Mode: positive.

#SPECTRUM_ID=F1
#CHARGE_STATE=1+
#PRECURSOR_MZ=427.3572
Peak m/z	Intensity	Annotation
69.0702	0.273	C5H9+
83.0856	0.121	C6H11+
97.1012	0.061	C7H13+
149.0963	0.079	C10H13O+
163.1117	0.065	C11H15O+
165.0911	1.000	C10H13O2+
166.0945	0.109
177.0912	0.065	C11H13O2+
191.1069	0.067	C12H15O2+
205.1226	0.117	C13H17O2+
Result: The ion is C29H47O2+. Confidence 0.99. RT = 411 s

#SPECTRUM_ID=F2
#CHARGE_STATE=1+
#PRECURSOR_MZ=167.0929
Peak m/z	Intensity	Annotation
59.0609	0.050	C2H7N2+ (loss of C5H4N2O)
70.0655	0.040	C4H8N+ (loss of C3H3N3O)
109.0762	0.083	C6H9N2+ (loss of CH2N2O)
111.0918	0.047	C6H11N2+ (loss of CN2O)
124.0872	0.274	C6H10N3+ (loss of HNCO)
125.0825	1.000	C5H9N4+ (loss of C2H2O)
126.0858	0.064
126.1028	0.036
150.1028	0.078
167.0930	0.115	C7H11N4O+ precursor
Result: Ion C7H11N4O+, likely [M+H]+ of C7H10N4O; structure open. Confidence 0.94. RT = 440 s.
Chance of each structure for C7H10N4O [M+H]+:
CC(=O)Nc1nc(C)nc(C)n1 (in silico), p=0.06
CC(=O)Nc1nnc(C)c(C)n1 (in silico), p=0.05
N-[6-(methylamino)pyrimidin-4-yl]acetamide, CNc1cc(NC(C)=O)ncn1, p=0.04
other, p=0.85

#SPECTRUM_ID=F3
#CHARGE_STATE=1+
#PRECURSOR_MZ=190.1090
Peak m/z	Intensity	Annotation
67.0295	0.208	C3H3N2+ (loss of C6H9N3)
107.0605	0.172	C6H7N2+ (loss of C3H5N3)
108.0556	0.145	C5H6N3+ (loss of C4H6N2)
108.9044	0.253
110.0715	0.160	C5H8N3+ (loss of C4H4N2)
148.0872	0.362	C8H10N3+ (loss of CH2N2)
149.0824	1.000	C7H9N4+ (loss of C2H3N)
149.9311	0.230
173.0827	0.139	C9H9N4+ (loss of NH3)
190.1090	0.440	C9H12N5+ precursor
Result: The ion is C9H12N5+. Confidence 0.96. RT = 431 s

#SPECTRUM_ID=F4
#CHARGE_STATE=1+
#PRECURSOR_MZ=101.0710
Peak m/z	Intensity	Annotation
56.0500	0.077	C3H6N+ (loss of CH3NO)
58.0656	0.105	C3H8N+ (loss of HNCO)
59.0608	1.000	C2H7N2+ (loss of C2H2O)
60.0448	0.141	C2H6NO+ (loss of C2H3N)
60.0642	0.024
72.0811	0.031
84.0809	0.062
101.0711	0.083	C4H9N2O+ precursor
Result: Ion C4H9N2O+, likely [M+H]+ of C4H8N2O; structure open. Confidence 0.81. RT = 462 s

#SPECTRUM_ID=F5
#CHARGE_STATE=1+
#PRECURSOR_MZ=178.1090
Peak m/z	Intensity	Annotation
81.0449	0.095	C4H5N2+ (loss of C4H7N3)
95.0604	0.301	C5H7N2+ (loss of C3H5N3)
96.0556	0.095	C4H6N3+ (loss of C4H6N2)
110.0714	0.115	C5H8N3+ (loss of C3H4N2)
120.0558	0.088	C6H6N3+ (loss of C2H6N2)
122.0715	0.086	C6H8N3+ (loss of C2H4N2)
136.0873	0.183	C7H10N3+ (loss of CH2N2)
137.0825	1.000	C6H9N4+ (loss of C2H3N)
161.0822	0.247	C8H9N4+ (loss of NH3)
178.1090	0.197	C8H12N5+ precursor
Result: The ion is C8H12N5+. Confidence 1.00. RT = 469 s

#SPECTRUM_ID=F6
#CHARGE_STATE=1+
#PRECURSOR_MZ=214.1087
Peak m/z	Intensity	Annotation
107.0606	0.113	C6H7N2+ (loss of C5H5N3)
122.0716	0.114	C6H8N3+ (loss of C5H4N2)
132.0559	0.440	C7H6N3+ (loss of C4H6N2)
133.0637	0.186	C7H7N3+•
134.0716	0.201	C7H8N3+ (loss of C4H4N2)
173.0825	0.835	C9H9N4+ (loss of C2H3N)
174.0904	1.000	C9H10N4+•
175.0990	0.153	C9H11N4+ (loss of C2HN)
188.1064	0.141	C10H12N4+•
214.1090	0.435	C11H12N5+ precursor
Result: The ion is C11H12N5+. Confidence 0.96. RT = 460 s

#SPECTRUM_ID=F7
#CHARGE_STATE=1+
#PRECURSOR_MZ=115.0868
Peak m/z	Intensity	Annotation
56.0500	0.274	C3H6N+ (loss of C2H5NO)
69.0702	0.244
70.0654	1.000	C4H8N+ (loss of CH3NO)
72.0811	0.805	C4H10N+ (loss of HNCO)
73.0763	0.756	C3H9N2+ (loss of C2H2O)
79.0544	0.308
96.0808	0.254
97.0761	0.678	C5H9N2+ (loss of H2O)
98.0965	0.329
115.0867	0.187	C5H11N2O+ precursor
Result: Ion C5H11N2O+, likely [M+H]+ of C5H10N2O; structure open. Confidence 0.90. RT = 458 s

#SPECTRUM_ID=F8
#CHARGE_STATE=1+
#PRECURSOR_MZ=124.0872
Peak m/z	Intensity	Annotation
56.0500	0.009	C3H6N+ (loss of C3H4N2)
68.0498	0.010	C4H6N+ (loss of C2H4N2)
81.0449	0.056	C4H5N2+ (loss of C2H5N)
82.0527	0.114
83.0605	0.149	C4H7N2+ (loss of C2H3N)
84.0445	0.048
96.0682	0.009
97.0761	0.009	C5H9N2+ (loss of HCN)
107.0605	0.030	C6H7N2+ (loss of NH3)
124.0872	1.000	C6H10N3+ precursor
Result: The ion is C6H10N3+. Confidence 1.00. RT = 437 s

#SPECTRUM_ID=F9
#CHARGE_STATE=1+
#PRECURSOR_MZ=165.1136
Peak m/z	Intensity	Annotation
59.0608	0.083	C2H7N2+ (loss of C6H6N2)
83.0605	0.210	C4H7N2+ (loss of C4H6N2)
84.9598	0.080
107.0605	0.172	C6H7N2+ (loss of C2H6N2)
120.0810	0.346
124.0872	1.000	C6H10N3+ (loss of C2H3N)
125.0712	0.107
125.0824	0.163	C5H9N4+ (loss of C3H4)
148.0872	0.229	C8H10N3+ (loss of NH3)
165.1137	0.236	C8H13N4+ precursor
Result: The ion is C8H13N4+. Confidence 1.00. RT = 410 s

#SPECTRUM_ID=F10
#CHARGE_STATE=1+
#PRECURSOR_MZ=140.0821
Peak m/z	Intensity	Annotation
58.0292	0.088	C2H4NO+ (loss of C4H6N2)
59.0609	0.085	C2H7N2+ (loss of C4H3NO)
74.0967	0.368
97.0762	0.090	C5H9N2+ (loss of HNCO)
98.0714	1.000	C4H8N3+ (loss of C2H2O)
99.0554	0.148	C4H7N2O+ (loss of C2H3N)
113.9639	0.116
116.9721	0.181
122.0715	0.424	C6H8N3+ (loss of H2O)
140.0822	0.417	C6H10N3O+ precursor
Result: Ion C6H10N3O+, likely [M+H]+ of C6H9N3O; structure open. Confidence 0.91. RT = 419 s

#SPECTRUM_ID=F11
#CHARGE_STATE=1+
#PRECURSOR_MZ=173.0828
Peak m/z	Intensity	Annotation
65.0264	0.202	C4H3N+•
68.0372	0.038
92.0369	1.000	C5H4N2+•
106.0527	0.134	C6H6N2+•
111.0554	0.126
132.0559	0.107	C7H6N3+ (loss of C2H3N)
133.0637	0.778	C7H7N3+•
134.0715	0.085	C7H8N3+ (loss of C2HN)
147.0793	0.157	C8H9N3+•
173.0826	0.136	C9H9N4+ precursor
Result: The ion is C9H9N4+. May be an in-source fragment. Confidence 0.92. RT = 457 s

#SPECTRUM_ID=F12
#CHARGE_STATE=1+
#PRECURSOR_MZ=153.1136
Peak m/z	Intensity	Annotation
70.0654	0.216	C4H8N+ (loss of C3H5N3)
89.0020	0.461
110.0715	0.227	C5H8N3+ (loss of C2H5N)
111.0799	0.168
111.0919	0.399	C6H11N2+ (loss of CH2N2)
112.0871	1.000	C5H10N3+ (loss of C2H3N)
113.9638	0.265
114.0915	0.421
136.0872	0.211	C7H10N3+ (loss of NH3)
153.1137	0.826	C7H13N4+ precursor
Result: The ion is C7H13N4+. Confidence 0.98. RT = 395 s

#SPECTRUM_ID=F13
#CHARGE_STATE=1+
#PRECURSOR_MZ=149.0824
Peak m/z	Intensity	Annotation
66.0342	0.049	C4H4N+ (loss of C3H5N3)
67.0294	1.000	C3H3N2+ (loss of C4H6N2)
68.0328	0.035
107.0605	0.105	C6H7N2+ (loss of CH2N2)
108.0557	0.079	C5H6N3+ (loss of C2H3N)
108.0683	0.120	C6H8N2+•
109.0636	0.038
109.0762	0.074	C6H9N2+ (loss of CN2)
122.0715	0.069	C6H8N3+ (loss of HCN)
149.0824	0.192	C7H9N4+ precursor
Result: The ion is C7H9N4+. Confidence 1.00. RT = 442 s

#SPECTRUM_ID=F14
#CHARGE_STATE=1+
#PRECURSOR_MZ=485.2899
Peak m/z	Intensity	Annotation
57.0704	0.041
85.0649	0.038
89.0598	0.066
91.0543	0.106	C7H7+
105.0700	0.036	C8H9+
111.0806	0.046	C7H11O+
133.1015	1.000	C10H13+
134.1048	0.101
149.0964	0.084	C10H13O+
171.1018	0.047
Result: [M+H]+ of C29H40O6; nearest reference CCCc1ccc(C2OC(CCC)C3OC(c4ccc(CCC)cc4)OC(C(O)CO)C3O2)cc1, or a close isomer. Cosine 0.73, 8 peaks. RT = 379 s

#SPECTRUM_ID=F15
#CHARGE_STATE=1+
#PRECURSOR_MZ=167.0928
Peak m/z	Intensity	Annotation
59.0608	0.036
109.0762	0.035
111.0918	0.063	C6H11N2+ (loss of CN2O)
124.0871	0.044	C6H10N3+ (loss of HNCO)
125.0824	1.000	C5H9N4+ (loss of C2H2O)
126.0795	0.036
126.0858	0.139
126.1028	0.033
150.1027	0.034
167.0929	0.101	C7H11N4O+ precursor
Result: Ion C7H11N4O+, likely [M+H]+ of C7H10N4O; structure open. Confidence 0.94. RT = 464 s.
Chance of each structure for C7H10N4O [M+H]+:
CC(=O)Nc1nc(C)nc(C)n1 (in silico), p=0.06
CC(=O)Nc1nnc(C)c(C)n1 (in silico), p=0.05
N-[6-(methylamino)pyrimidin-4-yl]acetamide, CNc1cc(NC(C)=O)ncn1, p=0.04
other, p=0.85

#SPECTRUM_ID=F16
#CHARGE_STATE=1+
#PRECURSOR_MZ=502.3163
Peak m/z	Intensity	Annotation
57.0704	0.064
85.0649	0.087	C5H9O+
91.0542	0.079	C7H7+
111.0806	0.100
133.1015	1.000	C10H13+
134.1048	0.113
149.0963	0.293	C10H13O+
153.0912	0.085	C9H13O2+
171.1017	0.156	C9H15O3+
189.1125	0.106	C9H17O4+
Result: [M+NH4]+ of C29H40O6; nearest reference CCCc1ccc(C2OC(C(O)CO)C3OC(c4ccc(CCC)cc4)OC(CCC)C3O2)cc1, or a close isomer. RT = 379 s

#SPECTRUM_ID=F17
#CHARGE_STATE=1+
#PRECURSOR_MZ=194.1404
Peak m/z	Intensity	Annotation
70.0654	0.548	C4H8N+ (loss of C5H8N4)
111.0919	0.945	C6H11N2+ (loss of C3H5N3)
112.0871	0.794	C5H10N3+ (loss of C4H6N2)
124.0873	0.435	C6H10N3+ (loss of C3H6N2)
135.0443	0.529
136.0873	0.893	C7H10N3+ (loss of C2H6N2)
151.0981	0.637	C7H11N4+ (loss of C2H5N)
152.1183	0.511	C8H14N3+ (loss of CH2N2)
153.1137	0.771	C7H13N4+ (loss of C2H3N)
194.1407	1.000	C9H16N5+ precursor
Result: The ion is C9H16N5+. Confidence 0.99. RT = 437 s

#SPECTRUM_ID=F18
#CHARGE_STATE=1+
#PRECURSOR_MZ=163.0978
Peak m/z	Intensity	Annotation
54.0343	0.341	C3H4N+ (loss of C5H7N3)
80.0371	0.098
81.0449	0.374	C4H5N2+ (loss of C4H6N2)
82.0527	0.424
97.0761	0.201	C5H9N2+ (loss of C3H2N2)
122.0714	1.000	C6H8N3+ (loss of C2H3N)
123.0792	0.424	C6H9N3+•
136.0873	0.469	C7H10N3+ (loss of HCN)
140.0822	0.106
163.0979	0.869	C8H11N4+ precursor
Result: The ion is C8H11N4+. Confidence 1.00. RT = 470 s

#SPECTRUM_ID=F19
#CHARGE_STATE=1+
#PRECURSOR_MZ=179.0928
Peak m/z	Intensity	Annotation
81.0449	0.124	C4H5N2+ (loss of C4H6N2O)
95.0604	0.281	C5H7N2+ (loss of C3H4N2O)
97.0761	0.104	C5H9N2+ (loss of C3H2N2O)
120.0559	0.103	C6H6N3+ (loss of C2H5NO)
122.0715	0.100	C6H8N3+ (loss of C2H3NO)
136.0873	0.128	C7H10N3+ (loss of HNCO)
137.0825	1.000	C6H9N4+ (loss of C2H2O)
138.1030	0.152
161.0822	0.134	C8H9N4+ (loss of H2O)
179.0931	0.193	C8H11N4O+ precursor
Result: The ion is C8H11N4O+. Confidence 0.96. RT = 470 s

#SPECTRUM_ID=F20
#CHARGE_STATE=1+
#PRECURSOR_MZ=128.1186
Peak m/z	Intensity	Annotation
59.0608	0.194	C2H7N2+ (loss of C4H7N)
60.0448	0.091
70.0654	0.423	C4H8N+ (loss of C2H6N2)
82.0653	0.071	C5H8N+ (loss of CH6N2)
83.0605	0.067	C4H7N2+ (loss of C2H7N)
84.0445	0.151
84.0809	0.074	C5H10N+ (loss of CH4N2)
85.0761	0.275	C4H9N2+ (loss of C2H5N)
111.0918	1.000	C6H11N2+ (loss of NH3)
128.1185	0.123	C6H14N3+ precursor
Result: The ion is C6H14N3+. Confidence 1.00. RT = 402 s.
Chance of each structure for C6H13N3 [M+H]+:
2-(2-methyl-4,5-dihydroimidazol-1-yl)ethanamine, CC1=NCCN1CCN, p=0.10
other, p=0.90

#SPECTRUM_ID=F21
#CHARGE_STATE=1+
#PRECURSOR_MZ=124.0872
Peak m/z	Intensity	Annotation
54.0343	0.013	C3H4N+ (loss of C3H6N2)
56.0500	0.010	C3H6N+ (loss of C3H4N2)
81.0449	0.100	C4H5N2+ (loss of C2H5N)
82.0527	0.151
83.0605	0.248	C4H7N2+ (loss of C2H3N)
84.0445	0.017
84.0638	0.010
96.0682	0.009
107.0605	0.043	C6H7N2+ (loss of NH3)
124.0872	1.000	C6H10N3+ precursor
Result: The ion is C6H10N3+. Confidence 1.00. RT = 457 s

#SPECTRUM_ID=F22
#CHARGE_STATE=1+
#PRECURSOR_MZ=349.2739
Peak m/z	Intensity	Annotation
71.0859	0.077	C5H11+
89.0598	0.268
90.9769	0.114
95.0855	0.115	C7H11+
109.1014	0.087	C8H13+
123.0806	0.541	C8H11O+
151.0968	0.198
179.1435	0.303	C12H19O+ (loss of C10H18O2)
293.2113	0.311	C18H29O3+ (loss of C4H8)
349.2739	1.000	C22H37O3+ precursor
Result: The ion is C22H37O3+. Confidence 0.98. RT = 406 s.
Chance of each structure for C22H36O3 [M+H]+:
12,15-Epoxy-13,14-dimethyleicosa-10,12,14-trienoic acid, CCCCCc1oc(C=CCCCCCCCCC(=O)O)c(C)c1C, p=0.15
CC(=O)OC1CCC2(C)C(CCC3C2CCC2(C)C3CCC2(C)O)C1, p=0.11
CC(=O)OCCC(C)CCC1(C)C(C)CCC2(C)C(C=O)=CCCC21, p=0.04
other, p=0.70

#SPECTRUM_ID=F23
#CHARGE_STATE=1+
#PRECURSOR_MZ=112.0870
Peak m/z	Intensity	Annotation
56.0500	0.054	C3H6N+ (loss of C2H4N2)
68.0498	0.084	C4H6N+ (loss of CH4N2)
70.0654	0.270	C4H8N+ (loss of CH2N2)
71.0607	0.200	C3H7N2+ (loss of C2H3N)
83.0605	0.181	C4H7N2+ (loss of CH3N)
85.0761	0.073	C4H9N2+ (loss of HCN)
95.0604	0.100	C5H7N2+ (loss of NH3)
96.0808	0.145
110.0714	0.065
112.0870	1.000	C5H10N3+ precursor
Result: The ion is C5H10N3+. Confidence 1.00. RT = 475 s

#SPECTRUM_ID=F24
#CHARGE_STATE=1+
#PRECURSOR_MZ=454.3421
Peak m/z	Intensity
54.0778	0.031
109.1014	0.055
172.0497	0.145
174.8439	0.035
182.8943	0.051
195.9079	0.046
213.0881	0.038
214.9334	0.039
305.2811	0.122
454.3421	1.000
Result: No confident match or formula. RT = 429 s

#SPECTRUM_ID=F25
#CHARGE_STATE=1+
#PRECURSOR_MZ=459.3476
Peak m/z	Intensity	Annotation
69.0702	0.082	C5H9+
81.0700	0.113	C6H9+
95.0857	0.109	C7H11+
109.1014	0.094	C8H13+
119.0858	0.108	C9H11+
149.0963	0.120	C10H13O+
165.0912	1.000	C10H13O2+
166.0946	0.093
205.1226	0.132	C13H17O2+
441.3365	0.108	C29H45O3+ (loss of H2O)
Result: The ion is C29H47O4+. Confidence 1.00. RT = 401 s

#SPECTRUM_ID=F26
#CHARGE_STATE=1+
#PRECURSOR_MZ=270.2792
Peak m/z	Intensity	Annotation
57.0704	0.162	C4H9+
60.0448	0.068	C2H6NO+
71.0859	0.144	C5H11+ (loss of C12H25NO)
135.0032	0.115
158.1540	0.208	C9H20NO+ (loss of C8H16)
159.1577	0.048
184.8896	0.049
195.1927	0.031
230.1398	0.040
270.2792	1.000	C17H36NO+ precursor
Result: Ion C17H36NO+, likely [M+H]+ of C17H35NO; structure open. Confidence 0.92. RT = 399 s.
Chance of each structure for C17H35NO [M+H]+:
N,N-bis(2-ethylhexyl)formamide, CCCCC(CC)CN(C=O)CC(CC)CCCC, p=0.23
N-octylnonanamide, CCCCCCCCNC(=O)CCCCCCCC, p=0.06
N,N-dioctylformamide, CCCCCCCCN(C=O)CCCCCCCC, p=0.04
other, p=0.67

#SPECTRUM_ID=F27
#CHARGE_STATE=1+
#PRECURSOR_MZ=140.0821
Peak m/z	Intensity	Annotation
81.0449	0.104	C4H5N2+ (loss of C2H5NO)
82.0653	0.106	C5H8N+ (loss of CH2N2O)
95.0604	0.297	C5H7N2+ (loss of CH3NO)
97.0761	0.142	C5H9N2+ (loss of HNCO)
98.0713	1.000	C4H8N3+ (loss of C2H2O)
99.0553	0.143	C4H7N2O+ (loss of C2H3N)
100.0505	0.155	C3H6N3O+ (loss of C3H4)
122.0714	0.539	C6H8N3+ (loss of H2O)
123.0918	0.163
140.0822	0.321	C6H10N3O+ precursor
Result: Ion C6H10N3O+, likely [M+H]+ of C6H9N3O; structure open. Confidence 0.84. RT = 473 s

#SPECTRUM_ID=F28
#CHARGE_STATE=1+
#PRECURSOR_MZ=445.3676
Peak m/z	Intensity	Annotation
69.0702	0.202	C5H9+
81.0700	0.098	C6H9+
83.0857	0.151	C6H11+
95.0856	0.076	C7H11+
97.1012	0.072	C7H13+
149.0962	0.077	C10H13O+
165.0912	1.000	C10H13O2+
166.0945	0.122
205.1226	0.128	C13H17O2+
427.3575	0.079	C29H47O2+ (loss of H2O)
Result: The ion is C29H49O3+. Confidence 1.00. RT = 409 s

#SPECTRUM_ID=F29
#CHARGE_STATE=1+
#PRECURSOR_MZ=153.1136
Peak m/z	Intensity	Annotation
70.0654	0.253	C4H8N+ (loss of C3H5N3)
71.0607	0.127	C3H7N2+ (loss of C4H6N2)
85.0761	0.136	C4H9N2+ (loss of C3H4N2)
95.0604	0.236	C5H7N2+ (loss of C2H6N2)
110.0714	0.379	C5H8N3+ (loss of C2H5N)
111.0792	0.229
111.0918	0.421	C6H11N2+ (loss of CH2N2)
112.0870	1.000	C5H10N3+ (loss of C2H3N)
136.0873	0.297	C7H10N3+ (loss of NH3)
153.1136	0.669	C7H13N4+ precursor
Result: The ion is C7H13N4+. Confidence 1.00. RT = 444 s

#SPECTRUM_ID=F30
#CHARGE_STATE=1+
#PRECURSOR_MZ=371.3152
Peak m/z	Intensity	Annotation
57.0704	0.186	C4H9+
71.0858	0.364	C5H11+
90.9766	0.268
91.8876	0.104
101.0598	0.548	C5H9O2+
111.0442	0.647	C6H7O2+
129.0549	1.000	C6H9O3+
130.0582	0.113
147.0654	0.931	C6H11O4+
148.0688	0.146
Result: [M+H]+ of C22H42O4. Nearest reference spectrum Di(2-ethylhexyl) adipate, CCCCC(CC)COC(=O)CCCCC(=O)OCC(CC)CCCC; the fit is partial, so an isomer is as likely. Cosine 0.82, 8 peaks. RT = 451 s

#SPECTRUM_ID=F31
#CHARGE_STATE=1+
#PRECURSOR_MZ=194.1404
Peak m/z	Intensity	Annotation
83.0605	0.489	C4H7N2+ (loss of C5H9N3)
96.0808	0.866	C6H10N+ (loss of C3H6N4)
110.0714	0.484	C5H8N3+ (loss of C4H8N2)
111.0918	0.864	C6H11N2+ (loss of C3H5N3)
112.0871	0.771	C5H10N3+ (loss of C4H6N2)
136.0874	0.821	C7H10N3+ (loss of C2H6N2)
151.0979	0.462	C7H11N4+ (loss of C2H5N)
152.1185	0.638	C8H14N3+ (loss of CH2N2)
177.1137	0.914
194.1403	1.000	C9H16N5+ precursor
Result: The ion is C9H16N5+. Confidence 1.00. RT = 467 s

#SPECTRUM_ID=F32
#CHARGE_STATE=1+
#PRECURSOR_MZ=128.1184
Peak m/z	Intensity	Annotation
59.0609	0.217	C2H7N2+ (loss of C4H7N)
60.0449	0.087
70.0655	0.535	C4H8N+ (loss of C2H6N2)
83.0605	0.067	C4H7N2+ (loss of C2H7N)
84.0445	0.036
85.0761	0.355	C4H9N2+ (loss of C2H5N)
86.0601	0.036
111.0918	1.000	C6H11N2+ (loss of NH3)
112.0952	0.066
128.1185	0.139	C6H14N3+ precursor
Result: The ion is C6H14N3+. Confidence 1.00. RT = 423 s.
Chance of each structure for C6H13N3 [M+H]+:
2-(2-methyl-4,5-dihydroimidazol-1-yl)ethanamine, CC1=NCCN1CCN, p=0.10
other, p=0.90

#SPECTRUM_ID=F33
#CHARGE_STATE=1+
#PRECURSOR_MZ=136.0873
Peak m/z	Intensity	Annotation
55.0422	0.137
68.0498	0.177	C4H6N+ (loss of C3H4N2)
93.0448	0.138	C5H5N2+ (loss of C2H5N)
95.0604	0.666	C5H7N2+ (loss of C2H3N)
96.0557	0.432	C4H6N3+ (loss of C3H4)
96.0683	0.250
109.0762	0.443	C6H9N2+ (loss of HCN)
111.0555	0.265
134.0716	0.165
136.0873	1.000	C7H10N3+ precursor
Result: The ion is C7H10N3+. Confidence 0.94. RT = 430 s

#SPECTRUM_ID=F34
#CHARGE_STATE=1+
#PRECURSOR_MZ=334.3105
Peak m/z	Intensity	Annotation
55.0547	0.057	C4H7+
57.0704	0.123	C4H9+
67.0546	0.088	C5H7+
69.0702	0.072	C5H9+
81.0700	0.144	C6H9+
95.0855	0.113	C7H11+
97.0649	0.056	C6H9O+
109.1013	0.057	C8H13+
121.1014	0.038	C9H13+
334.3105	1.000	C22H40NO+ precursor
Result: The ion is C22H40NO+. Confidence 1.00. RT = 423 s

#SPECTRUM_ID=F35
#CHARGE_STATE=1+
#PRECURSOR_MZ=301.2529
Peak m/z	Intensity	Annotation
67.0546	0.511	C5H7+
69.0702	0.208	C5H9+
81.0337	0.609	C5H5O+
81.0700	0.348	C6H9+
90.9767	0.184
95.0492	1.000	C6H7O+
95.0855	0.304	C7H11+
97.0650	0.182	C6H9O+
107.0493	0.254	C7H7O+ (loss of C14H26)
121.1014	0.183	C9H13+ (loss of C12H20O)
Result: The ion is C21H33O+. Confidence 0.99. RT = 391 s.
Chance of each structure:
2-[(1E,8Z,11Z)-heptadeca-1,8,11-trienyl]furan, CCCCCC=CCC=CCCCCCC=Cc1ccco1 as [M+H]+, p=0.44
1,4-Epoxy-16-hydroxyheneicos-1,3,12,14-tetraene, CCCCCC(O)C=CC=CCCCCCCCc1ccco1 as [M+H-H2O]+, p=0.09
other, p=0.47

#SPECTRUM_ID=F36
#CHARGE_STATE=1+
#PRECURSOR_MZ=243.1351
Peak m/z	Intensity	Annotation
90.9769	0.092
107.9669	0.231
120.0559	0.080	C6H6N3+ (loss of C6H9N3)
161.0822	0.851	C8H9N4+ (loss of C4H6N2)
175.0346	0.068
179.0930	0.223
202.1092	1.000	C10H12N5+ (loss of C2H3N)
203.1132	0.072
220.1194	0.591
243.1358	0.086	C12H15N6+ precursor
Result: The ion is C12H15N6+. This ion alone may not settle the call. Confidence 0.97. RT = 475 s

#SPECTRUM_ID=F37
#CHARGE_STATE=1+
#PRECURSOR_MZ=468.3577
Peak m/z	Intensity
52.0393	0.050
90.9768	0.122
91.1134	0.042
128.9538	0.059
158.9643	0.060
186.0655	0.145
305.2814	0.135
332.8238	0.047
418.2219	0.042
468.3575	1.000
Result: Unassigned. RT = 441 s

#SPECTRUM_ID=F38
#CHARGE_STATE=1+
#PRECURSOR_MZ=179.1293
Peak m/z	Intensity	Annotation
95.0604	0.239	C5H7N2+ (loss of C4H8N2)
97.0762	0.085	C5H9N2+ (loss of C4H6N2)
120.0559	0.064	C6H6N3+ (loss of C3H9N)
136.0874	0.064	C7H10N3+ (loss of C2H5N)
137.0825	1.000	C6H9N4+ (loss of C3H6)
138.0859	0.068
138.1029	0.091	C7H12N3+ (loss of C2H3N)
139.0981	0.085	C6H11N4+ (loss of C3H4)
161.0822	0.071
179.1296	0.097	C9H15N4+ precursor
Result: The ion is C9H15N4+. Confidence 1.00. RT = 443 s
